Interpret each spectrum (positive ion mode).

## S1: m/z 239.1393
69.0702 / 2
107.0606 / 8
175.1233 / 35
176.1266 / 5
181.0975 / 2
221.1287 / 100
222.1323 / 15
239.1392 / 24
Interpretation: Fragment formulas: 221.1287 C12H17N2O2+, 175.1233 C11H15N2+, 107.0606 C6H7N2+. Likely formula C12H18N2O3 ([M+H]+, ion C12H19N2O3+). Class: Carboxylic acids and derivatives. Elutes at 2.2 min.

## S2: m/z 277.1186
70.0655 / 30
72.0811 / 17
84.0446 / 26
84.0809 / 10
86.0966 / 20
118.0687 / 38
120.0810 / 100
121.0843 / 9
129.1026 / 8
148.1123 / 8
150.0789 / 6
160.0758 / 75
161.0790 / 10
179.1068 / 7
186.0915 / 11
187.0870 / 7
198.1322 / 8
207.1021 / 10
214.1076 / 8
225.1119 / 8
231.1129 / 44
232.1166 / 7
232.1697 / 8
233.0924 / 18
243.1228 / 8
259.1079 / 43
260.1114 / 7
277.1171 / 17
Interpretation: Likely formula C14H16N2O4 ([M+H]+, ion C14H17N2O4+). Class: Carboxylic acids and derivatives. Elutes at 2.2 min.
Chance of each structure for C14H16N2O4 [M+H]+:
- 3-(5-benzyl-3,6-dioxopiperazin-2-yl)propanoic acid, O=C(O)CCC1NC(=O)C(Cc2ccccc2)NC1=O: 0.17
- not listed: 0.83

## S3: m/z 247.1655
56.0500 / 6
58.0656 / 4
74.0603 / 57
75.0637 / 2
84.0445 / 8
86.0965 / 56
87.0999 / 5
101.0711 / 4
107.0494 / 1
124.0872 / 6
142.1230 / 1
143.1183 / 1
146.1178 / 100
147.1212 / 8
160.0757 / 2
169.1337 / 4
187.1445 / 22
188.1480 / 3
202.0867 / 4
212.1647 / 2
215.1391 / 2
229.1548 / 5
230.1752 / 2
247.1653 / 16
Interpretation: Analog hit: Thr-Ile | CCC(C)C(NC(=O)C(N)C(C)O)C(=O)O | [M+H]+ | delta +14.0157 | +CH2. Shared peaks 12, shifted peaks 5. That gives C11H22N2O4 ([M+H]+). Reads as one more CH2 (methylated form or homolog). The formula is firmer than the structure. Elutes at 2.2 min.

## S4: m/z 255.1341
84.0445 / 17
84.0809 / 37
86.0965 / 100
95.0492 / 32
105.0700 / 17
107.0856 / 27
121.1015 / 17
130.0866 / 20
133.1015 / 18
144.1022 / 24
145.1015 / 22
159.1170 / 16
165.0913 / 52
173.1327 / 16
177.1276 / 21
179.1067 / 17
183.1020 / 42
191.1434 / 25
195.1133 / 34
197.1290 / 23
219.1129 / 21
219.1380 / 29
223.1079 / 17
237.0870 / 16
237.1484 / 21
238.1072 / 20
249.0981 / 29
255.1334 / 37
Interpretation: Assigned ions: 195.1133 C10H15N2O2+, 183.1020 C10H15O3+, 165.0913 C10H13O2+, 95.0492 C6H7O+, 86.0965 C5H12N+, 84.0809 C5H10N+. Ion formula probably C12H19N2O4+. Elutes at 2.2 min.

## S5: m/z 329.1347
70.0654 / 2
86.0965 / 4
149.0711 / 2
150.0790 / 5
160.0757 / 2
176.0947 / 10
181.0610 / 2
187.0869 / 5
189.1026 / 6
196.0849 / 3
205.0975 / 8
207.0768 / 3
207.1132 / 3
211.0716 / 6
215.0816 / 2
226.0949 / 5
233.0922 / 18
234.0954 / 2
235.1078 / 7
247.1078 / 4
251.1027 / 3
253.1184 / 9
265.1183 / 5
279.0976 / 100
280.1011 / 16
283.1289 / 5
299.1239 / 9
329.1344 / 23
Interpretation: Assigned ions: 299.1239 C13H19N2O6+, 279.0976 C13H15N2O5+, 253.1184 C12H17N2O4+, 235.1078 C12H15N2O3+, 233.0922 C12H13N2O3+, 205.0975 C11H13N2O2+. Likely formula C14H20N2O7 ([M+H]+, ion C14H21N2O7+). Class: Carboxylic acids and derivatives. Elutes at 2.2 min.
Chance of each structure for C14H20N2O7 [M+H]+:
- CC=C(NC1=C(OC)C(=NCC(=O)O)CC(O)(CO)C1)C(=O)O: 0.21
- COC1=C(NC(C(=O)O)C(C)O)C=C(CO)CC1=NCC(=O)O (in silico): 0.07
- not listed: 0.72

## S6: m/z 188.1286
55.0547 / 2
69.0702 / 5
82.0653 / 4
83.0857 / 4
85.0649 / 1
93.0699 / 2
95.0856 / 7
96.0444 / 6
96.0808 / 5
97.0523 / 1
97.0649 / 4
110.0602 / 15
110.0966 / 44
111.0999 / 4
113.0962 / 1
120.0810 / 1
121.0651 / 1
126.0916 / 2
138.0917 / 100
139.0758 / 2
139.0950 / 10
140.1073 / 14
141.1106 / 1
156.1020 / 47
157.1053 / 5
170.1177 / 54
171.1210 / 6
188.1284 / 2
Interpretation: Fragment formulas: 170.1177 C9H16NO2+, 138.0917 C8H12NO+. Likely formula C9H17NO3 ([M+H]+, ion C9H18NO3+). Elutes at 2.2 min.

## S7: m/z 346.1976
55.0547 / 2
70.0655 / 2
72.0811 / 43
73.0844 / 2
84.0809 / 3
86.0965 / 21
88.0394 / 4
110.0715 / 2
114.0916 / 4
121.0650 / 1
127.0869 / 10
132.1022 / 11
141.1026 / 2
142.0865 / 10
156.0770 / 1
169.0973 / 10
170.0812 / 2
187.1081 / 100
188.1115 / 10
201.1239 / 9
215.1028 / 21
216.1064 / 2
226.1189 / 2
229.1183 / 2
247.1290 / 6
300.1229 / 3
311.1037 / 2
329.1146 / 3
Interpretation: Likely formula C15H27N3O6 ([M+H]+, ion C15H28N3O6+). Class: Polypeptides. Elutes at 2.2 min.
Chance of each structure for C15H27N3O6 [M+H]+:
- Val-Asp-Ile, CCC(C)C(NC(=O)C(CC(=O)O)NC(=O)C(N)C(C)C)C(=O)O: 0.09
- Val-Asp-Leu, CC(C)CC(NC(=O)C(CC(=O)O)NC(=O)C(N)C(C)C)C(=O)O: 0.07
- not listed: 0.84

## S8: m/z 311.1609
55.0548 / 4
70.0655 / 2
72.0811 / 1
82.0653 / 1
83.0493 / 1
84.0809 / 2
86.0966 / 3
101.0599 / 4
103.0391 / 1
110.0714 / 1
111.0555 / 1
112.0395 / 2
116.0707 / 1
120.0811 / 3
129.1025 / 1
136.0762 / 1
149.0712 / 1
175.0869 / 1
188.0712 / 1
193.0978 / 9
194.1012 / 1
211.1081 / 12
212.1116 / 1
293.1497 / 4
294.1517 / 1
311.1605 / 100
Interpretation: Ion formula probably C15H23N2O5+. Elutes at 2.3 min.
Chance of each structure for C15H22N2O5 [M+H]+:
- 5-[[3-(4-carboxybutoxy)-2-pyridinyl]amino]pentanoic acid, O=C(O)CCCCNc1ncccc1OCCCCC(=O)O: 0.31
- O=C(O)CCCCN(CCCCC(=O)O)c1ncccc1O (in silico): 0.03
- not listed: 0.66

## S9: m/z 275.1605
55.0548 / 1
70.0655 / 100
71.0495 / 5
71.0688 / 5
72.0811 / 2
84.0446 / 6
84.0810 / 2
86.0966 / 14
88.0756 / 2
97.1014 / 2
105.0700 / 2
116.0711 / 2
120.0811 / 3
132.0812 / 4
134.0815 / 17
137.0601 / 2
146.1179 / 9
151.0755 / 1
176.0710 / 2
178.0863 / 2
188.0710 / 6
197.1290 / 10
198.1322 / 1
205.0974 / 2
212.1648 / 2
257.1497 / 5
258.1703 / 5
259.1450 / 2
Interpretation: Likely formula C12H22N2O5 ([M+H]+, ion C12H23N2O5+). Class: Carboxylic acids and derivatives. Elutes at 2.3 min.

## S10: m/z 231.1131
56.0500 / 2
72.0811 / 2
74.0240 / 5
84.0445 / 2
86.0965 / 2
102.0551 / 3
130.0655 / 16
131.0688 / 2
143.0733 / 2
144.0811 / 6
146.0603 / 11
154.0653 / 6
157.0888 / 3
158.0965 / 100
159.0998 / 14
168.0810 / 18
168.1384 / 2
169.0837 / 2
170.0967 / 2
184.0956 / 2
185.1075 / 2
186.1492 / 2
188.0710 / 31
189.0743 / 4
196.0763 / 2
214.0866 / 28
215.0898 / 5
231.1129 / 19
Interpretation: Neutral losses: H3N (ammonia) to 214.0866. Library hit: Tetrahydroharman-3-carboxylic acid; C13H14N2O2; [M+H]+; CC1NC(C(=O)O)Cc2c1[nH]c1ccccc21. (Alkaloids and derivatives > Harmala alkaloids). Elutes at 2.3 min.

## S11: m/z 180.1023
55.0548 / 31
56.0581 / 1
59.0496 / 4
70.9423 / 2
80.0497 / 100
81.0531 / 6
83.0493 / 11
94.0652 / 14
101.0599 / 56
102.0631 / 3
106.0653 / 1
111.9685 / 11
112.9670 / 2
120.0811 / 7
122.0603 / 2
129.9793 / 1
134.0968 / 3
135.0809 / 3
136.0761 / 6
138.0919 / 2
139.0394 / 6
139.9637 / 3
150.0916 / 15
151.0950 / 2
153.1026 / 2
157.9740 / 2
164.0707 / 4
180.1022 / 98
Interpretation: The ion is C10H14NO2+. Possibly formed in the source. Elutes at 2.4 min.

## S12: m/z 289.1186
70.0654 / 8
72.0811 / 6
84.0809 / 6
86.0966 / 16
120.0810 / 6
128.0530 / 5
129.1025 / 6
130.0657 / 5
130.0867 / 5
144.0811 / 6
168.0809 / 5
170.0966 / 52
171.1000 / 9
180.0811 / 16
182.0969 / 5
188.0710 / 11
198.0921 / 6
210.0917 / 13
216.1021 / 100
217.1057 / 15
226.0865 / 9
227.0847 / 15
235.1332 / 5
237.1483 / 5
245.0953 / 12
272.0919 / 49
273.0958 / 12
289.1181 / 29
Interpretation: The ion is C15H17N2O4+. Class: Harmala alkaloids. Elutes at 2.4 min.

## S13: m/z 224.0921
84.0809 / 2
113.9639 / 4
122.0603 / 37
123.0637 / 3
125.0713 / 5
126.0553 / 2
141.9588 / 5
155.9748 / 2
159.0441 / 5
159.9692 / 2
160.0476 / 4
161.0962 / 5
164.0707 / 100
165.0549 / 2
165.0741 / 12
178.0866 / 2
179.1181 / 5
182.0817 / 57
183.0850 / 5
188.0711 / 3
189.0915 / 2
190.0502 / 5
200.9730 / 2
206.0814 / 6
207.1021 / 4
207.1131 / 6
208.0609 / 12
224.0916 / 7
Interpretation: Peaks explained: 182.0817 C9H12NO3+, 164.0707 C9H10NO2+, 122.0603 C7H8NO+. The ion is C11H14NO4+. Class: Phenylpropanoic acids. Elutes at 2.4 min.

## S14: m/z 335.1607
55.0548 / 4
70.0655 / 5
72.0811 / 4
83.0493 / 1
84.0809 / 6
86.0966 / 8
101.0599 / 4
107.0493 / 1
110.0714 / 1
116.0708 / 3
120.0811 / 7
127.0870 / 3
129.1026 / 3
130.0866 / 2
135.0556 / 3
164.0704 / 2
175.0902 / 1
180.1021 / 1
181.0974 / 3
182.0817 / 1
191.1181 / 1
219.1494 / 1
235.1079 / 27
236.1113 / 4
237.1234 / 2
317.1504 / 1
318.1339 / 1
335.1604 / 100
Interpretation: Ion formula probably C17H23N2O5+. Another ion of the same compound would help confirm this. Elutes at 2.4 min.

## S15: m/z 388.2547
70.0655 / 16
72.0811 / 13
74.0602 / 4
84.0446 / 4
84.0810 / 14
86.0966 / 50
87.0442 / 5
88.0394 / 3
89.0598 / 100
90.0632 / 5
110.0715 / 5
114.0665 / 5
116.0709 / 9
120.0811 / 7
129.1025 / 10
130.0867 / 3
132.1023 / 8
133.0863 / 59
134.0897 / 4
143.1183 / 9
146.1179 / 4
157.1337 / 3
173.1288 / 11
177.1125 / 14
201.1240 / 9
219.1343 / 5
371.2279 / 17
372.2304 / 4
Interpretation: Fragments: 371.2279 C16H35O9+, 177.1125 C8H17O4+, 133.0863 C6H13O3+, 89.0598 C4H9O2+, 87.0442 C4H7O2+. The ion is C16H38NO9+. Class: Organooxygen compounds. Elutes at 2.4 min.

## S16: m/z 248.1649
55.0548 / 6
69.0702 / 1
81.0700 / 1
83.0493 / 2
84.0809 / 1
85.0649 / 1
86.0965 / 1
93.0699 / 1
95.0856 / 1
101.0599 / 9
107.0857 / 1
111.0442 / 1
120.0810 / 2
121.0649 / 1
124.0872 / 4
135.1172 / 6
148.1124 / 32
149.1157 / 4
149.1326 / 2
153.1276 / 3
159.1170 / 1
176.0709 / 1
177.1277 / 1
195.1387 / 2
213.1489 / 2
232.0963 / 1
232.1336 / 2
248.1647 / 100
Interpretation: Main product ions: 195.1387 C12H19O2+, 153.1276 C10H17O+, 148.1124 C10H14N+, 135.1172 C10H15+, 101.0599 C5H9O2+, 55.0548 C4H7+. The ion is C15H22NO2+. Elutes at 2.4 min.

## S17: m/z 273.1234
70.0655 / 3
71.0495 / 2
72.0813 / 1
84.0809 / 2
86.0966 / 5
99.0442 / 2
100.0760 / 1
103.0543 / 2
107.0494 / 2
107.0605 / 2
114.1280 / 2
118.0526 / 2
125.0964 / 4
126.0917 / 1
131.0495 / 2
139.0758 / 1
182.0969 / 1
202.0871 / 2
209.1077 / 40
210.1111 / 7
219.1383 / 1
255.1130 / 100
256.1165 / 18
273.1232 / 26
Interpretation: Assigned ions: 255.1130 C15H15N2O2+, 209.1077 C14H13N2+, 86.0966 C5H12N+. Likely formula C15H16N2O3 ([M+H]+, ion C15H17N2O3+). Class: Carboxylic acids and derivatives. Elutes at 2.4 min.

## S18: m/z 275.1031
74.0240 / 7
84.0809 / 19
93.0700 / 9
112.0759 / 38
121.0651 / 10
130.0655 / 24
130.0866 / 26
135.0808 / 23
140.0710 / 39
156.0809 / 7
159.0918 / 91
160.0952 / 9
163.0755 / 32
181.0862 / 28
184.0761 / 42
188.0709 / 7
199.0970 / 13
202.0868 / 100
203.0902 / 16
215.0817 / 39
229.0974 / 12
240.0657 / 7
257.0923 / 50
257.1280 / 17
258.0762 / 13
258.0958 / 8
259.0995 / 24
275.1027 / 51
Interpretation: Best formula C14H14N2O4 as [M+H]+; not identified further. Elutes at 2.5 min.

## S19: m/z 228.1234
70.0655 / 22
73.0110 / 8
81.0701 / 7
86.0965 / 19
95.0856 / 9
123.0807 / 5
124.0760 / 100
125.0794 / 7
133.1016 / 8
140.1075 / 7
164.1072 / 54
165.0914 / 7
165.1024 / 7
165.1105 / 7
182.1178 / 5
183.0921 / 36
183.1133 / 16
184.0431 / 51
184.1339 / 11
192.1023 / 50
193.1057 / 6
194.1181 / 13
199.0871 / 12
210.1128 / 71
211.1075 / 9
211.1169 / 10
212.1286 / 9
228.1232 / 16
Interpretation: Fragments: 210.1128 C11H16NO3+, 192.1023 C11H14NO2+, 164.1072 C10H14NO+, 124.0760 C7H10NO+. Likely formula C11H17NO4 ([M+H]+, ion C11H18NO4+). Elutes at 2.5 min.

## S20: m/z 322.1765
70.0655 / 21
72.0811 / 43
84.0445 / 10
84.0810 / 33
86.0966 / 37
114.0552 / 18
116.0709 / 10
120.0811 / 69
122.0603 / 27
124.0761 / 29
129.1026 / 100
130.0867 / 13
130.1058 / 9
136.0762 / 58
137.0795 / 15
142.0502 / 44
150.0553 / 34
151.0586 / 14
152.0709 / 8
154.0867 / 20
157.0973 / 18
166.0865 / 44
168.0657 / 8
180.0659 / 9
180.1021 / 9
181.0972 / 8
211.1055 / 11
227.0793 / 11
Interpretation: Likely formula C16H23N3O4 ([M+H]+, ion C16H24N3O4+). Elutes at 2.5 min.

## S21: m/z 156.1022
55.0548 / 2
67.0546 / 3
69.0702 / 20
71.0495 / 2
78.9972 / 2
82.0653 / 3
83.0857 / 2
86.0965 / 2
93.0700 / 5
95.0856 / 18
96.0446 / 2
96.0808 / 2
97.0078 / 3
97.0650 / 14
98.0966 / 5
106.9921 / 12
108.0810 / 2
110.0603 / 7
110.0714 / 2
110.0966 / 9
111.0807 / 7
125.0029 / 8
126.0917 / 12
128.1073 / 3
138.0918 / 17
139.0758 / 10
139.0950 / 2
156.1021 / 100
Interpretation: Peaks explained: 138.0918 C8H12NO+, 95.0856 C7H11+, 69.0702 C5H9+. The ion is C8H14NO2+. Elutes at 2.5 min.

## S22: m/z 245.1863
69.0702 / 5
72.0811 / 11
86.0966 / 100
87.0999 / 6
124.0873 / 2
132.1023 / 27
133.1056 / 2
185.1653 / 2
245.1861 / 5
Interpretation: Level 2: H-Leu-Ile-OH | C12H24N2O3 | [M+H]+ | CCC(C)C(NC(=O)C(N)CC(C)C)C(=O)O Stereochemistry is not determined. Class: Organic acids and derivatives > Carboxylic acids and derivatives. Elutes at 2.5 min.

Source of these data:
Source: Homo sapiens
Acquired on: Q Exactive
Material: feces
Method: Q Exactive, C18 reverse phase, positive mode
Material form: lyophilized
Extract: methanol-water (1:1)
Treatment: omnivore diet
Study: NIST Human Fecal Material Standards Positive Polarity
